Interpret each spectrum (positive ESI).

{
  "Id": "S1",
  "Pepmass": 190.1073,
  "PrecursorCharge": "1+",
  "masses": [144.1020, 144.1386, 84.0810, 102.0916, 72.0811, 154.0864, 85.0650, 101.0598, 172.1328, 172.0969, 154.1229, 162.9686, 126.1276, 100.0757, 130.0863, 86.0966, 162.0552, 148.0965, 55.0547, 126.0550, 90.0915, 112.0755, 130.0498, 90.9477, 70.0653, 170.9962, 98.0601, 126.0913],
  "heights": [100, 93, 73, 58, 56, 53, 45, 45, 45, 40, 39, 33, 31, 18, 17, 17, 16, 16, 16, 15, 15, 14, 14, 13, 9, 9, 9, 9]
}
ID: Composition C8H16NO4+; not identified further. Class: Carboxylic acids and derivatives. Confidence 1.00. RT 0.4 min.
Peak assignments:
- 172.0969: C8H14NO3+ (H2O lost)
- 154.0864: C8H12NO2+ (2 H2O lost)
- 148.0965: C6H14NO3+ (C2H2O lost)
- 144.1020: C7H14NO2+ (CH2O2 lost)
- 130.0863: C6H12NO2+ (C2H4O2 lost)
- 130.0498: C5H8NO3+ (C3H8O lost)
- 126.0913: C7H12NO+ (CH2O2 + H2O lost)
- 126.0550: C6H8NO2+ (C2H8O2 lost)
- 112.0755: C6H10NO+ (C2H6O3 lost)
- 102.0916: C5H12NO+ (C3H4O3 lost)
- 101.0598: C5H9O2+ (C3H7NO2 lost)
- 100.0757: C5H10NO+ (C3H6O3 lost)
- 98.0601: C5H8NO+ (C3H8O3 lost)
- 90.0915: C4H12NO+ (C4H4O3 lost)
- 86.0966: C5H12N+ (C3H4O4 lost)
- 85.0650: C5H9O+ (C3H7NO3 lost)
- 84.0810: C5H10N+ (C3H6O4 lost)
- 72.0811: C4H10N+ (C4H6O4 lost)
- 70.0653: C4H8N+ (C4H8O4 lost)
- 55.0547: C4H7+ (C4H9NO4 lost)

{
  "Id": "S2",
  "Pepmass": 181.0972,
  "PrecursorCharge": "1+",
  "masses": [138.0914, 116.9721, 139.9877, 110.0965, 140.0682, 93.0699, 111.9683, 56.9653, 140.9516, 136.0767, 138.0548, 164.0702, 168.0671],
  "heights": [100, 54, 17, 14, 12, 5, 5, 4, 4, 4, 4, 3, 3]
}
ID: Composition C9H13N2O2+; not identified further. Confidence 0.99. RT 0.7 min.
Peak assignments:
- 138.0914: C8H12NO+ (HNCO lost)
- 110.0965: C7H12N+ (C2HNO2 lost)
- 93.0699: C7H9+ (C2H4N2O2 lost)

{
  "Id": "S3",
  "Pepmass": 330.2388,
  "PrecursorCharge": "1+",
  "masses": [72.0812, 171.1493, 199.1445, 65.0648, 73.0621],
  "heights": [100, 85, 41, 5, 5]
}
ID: Ion C16H32N3O4+, likely [M+H]+ of C16H31N3O4; structure open. Confidence 0.99. RT 2.5 min.
Peak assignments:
- 199.1445: C10H19N2O2+ (C6H13NO2 lost)
- 171.1493: C9H19N2O+ (C7H13NO3 lost)
- 72.0812: C4H10N+

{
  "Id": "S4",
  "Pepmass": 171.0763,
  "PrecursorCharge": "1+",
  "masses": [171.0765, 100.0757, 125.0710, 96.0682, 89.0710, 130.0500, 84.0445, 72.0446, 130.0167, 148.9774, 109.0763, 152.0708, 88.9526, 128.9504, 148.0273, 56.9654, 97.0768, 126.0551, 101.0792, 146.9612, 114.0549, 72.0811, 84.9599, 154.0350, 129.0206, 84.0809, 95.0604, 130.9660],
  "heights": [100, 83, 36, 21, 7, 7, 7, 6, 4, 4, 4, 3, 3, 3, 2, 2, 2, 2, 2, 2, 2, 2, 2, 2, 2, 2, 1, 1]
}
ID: Composition C7H11N2O3+; not identified further. Confidence 1.00. RT 0.3 min.
Peak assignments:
- 171.0765: precursor
- 130.0500: C5H8NO3+ (C2H3N lost)
- 125.0710: C6H9N2O+ (CH2O2 lost)
- 109.0763: C6H9N2+ (CH2O3 lost)
- 100.0757: C5H10NO+ (C2HNO2 lost)
- 89.0710: C3H9N2O+ (C4H2O2 lost)
- 84.0445: C4H6NO+ (C3H5NO2 lost)
- 72.0446: C3H6NO+ (C4H5NO2 lost)

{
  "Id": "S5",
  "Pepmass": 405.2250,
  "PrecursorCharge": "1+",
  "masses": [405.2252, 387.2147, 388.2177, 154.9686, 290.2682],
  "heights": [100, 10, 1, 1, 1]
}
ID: Composition C21H34NaO6+; not identified further. Confidence 0.92. RT 2.6 min.
Peak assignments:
- 405.2252: precursor
- 387.2147: C21H32NaO5+ (H2O lost)
Chance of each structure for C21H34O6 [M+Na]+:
- Bicycloalternarene B, CC(=CCCC(C)(O)C1CC2=C(CCC(O)C2=O)O1)CCC(O)C(C)(C)O 16%
- Bicycloalternarene A, CC(C)=CCCC(C)(O)C(O)CCC(C)(O)C1CC2=C(CCC(O)C2=O)O1 7%
- other 77%

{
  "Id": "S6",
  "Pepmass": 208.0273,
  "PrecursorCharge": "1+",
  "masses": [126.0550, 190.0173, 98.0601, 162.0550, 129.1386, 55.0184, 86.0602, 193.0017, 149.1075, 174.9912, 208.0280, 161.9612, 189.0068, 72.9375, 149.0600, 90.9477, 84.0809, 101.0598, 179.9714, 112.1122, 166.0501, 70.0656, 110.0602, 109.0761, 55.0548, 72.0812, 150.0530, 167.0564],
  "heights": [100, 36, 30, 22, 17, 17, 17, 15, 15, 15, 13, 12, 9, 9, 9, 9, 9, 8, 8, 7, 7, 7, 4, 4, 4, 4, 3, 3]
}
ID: Composition C6H10NO5S+; not identified further. Confidence 0.97. RT 0.3 min.
Peak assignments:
- 208.0280: precursor
- 190.0173: C6H8NO4S+ (H2O lost)
- 161.9612: C4H2O5S+•
- 126.0550: C6H8NO2+ (H2O3S lost)
- 110.0602: C6H8NO+ (H2O4S lost)
- 101.0598: C5H9O2+ (CHNO3S lost)
- 98.0601: C5H8NO+ (CH2O4S lost)
- 86.0602: C4H8NO+ (C2H2O4S lost)
- 84.0809: C5H10N+ (CO5S lost)
- 70.0656: C4H8N+ (C2H2O5S lost)
- 55.0184: C3H3O+ (C3H7NO4S lost)

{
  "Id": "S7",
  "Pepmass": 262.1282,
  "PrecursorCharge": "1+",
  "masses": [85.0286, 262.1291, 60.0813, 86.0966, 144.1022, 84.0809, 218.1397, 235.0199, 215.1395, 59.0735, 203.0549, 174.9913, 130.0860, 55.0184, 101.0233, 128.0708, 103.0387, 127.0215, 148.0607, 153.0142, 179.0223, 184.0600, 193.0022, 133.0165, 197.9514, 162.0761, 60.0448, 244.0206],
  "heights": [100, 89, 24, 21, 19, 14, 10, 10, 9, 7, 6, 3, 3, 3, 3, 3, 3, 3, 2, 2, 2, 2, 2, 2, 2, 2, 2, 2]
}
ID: Lipid: CAR 4:1;O2 (C11H19NO6, [M+H]+). RT 0.4 min.
Peak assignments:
- 262.1291: precursor
- 218.1397: C10H20NO4+ (CO2 lost)
- 203.0549: C8H11O6+ (C3H9N lost)
- 144.1022: C7H14NO2+ (C4H6O4 lost)
- 86.0966: C5H12N+ (C6H8O6 lost)
- 85.0286: C4H5O2+ (C7H15NO4 lost)
- 84.0809: C5H10N+ (C6H10O6 lost)
- 60.0813: C3H10N+

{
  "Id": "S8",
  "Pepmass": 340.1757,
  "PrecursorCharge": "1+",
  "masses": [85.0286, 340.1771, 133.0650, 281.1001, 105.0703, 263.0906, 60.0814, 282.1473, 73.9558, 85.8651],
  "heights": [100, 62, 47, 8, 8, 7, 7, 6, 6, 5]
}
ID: Composition C17H26NO6+; not identified further. Confidence 1.00. RT 2.7 min.
Peak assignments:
- 340.1771: precursor
- 263.0906: C14H15O5+ (C3H11NO lost)
- 133.0650: C9H9O+
- 105.0703: C8H9+
- 85.0286: C4H5O2+
- 60.0814: C3H10N+

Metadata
Source: Rattus norvegicus
MS platform: Q Exactive
Preparation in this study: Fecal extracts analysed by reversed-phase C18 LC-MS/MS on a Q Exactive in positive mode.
Treatment: control diet
Material: feces
Setting: chronic disruption of rhythms
Project: ONR Primary - Rat - fecal
Tags: ONR, Stool, metabolomics, sleep, GNPS
Accession: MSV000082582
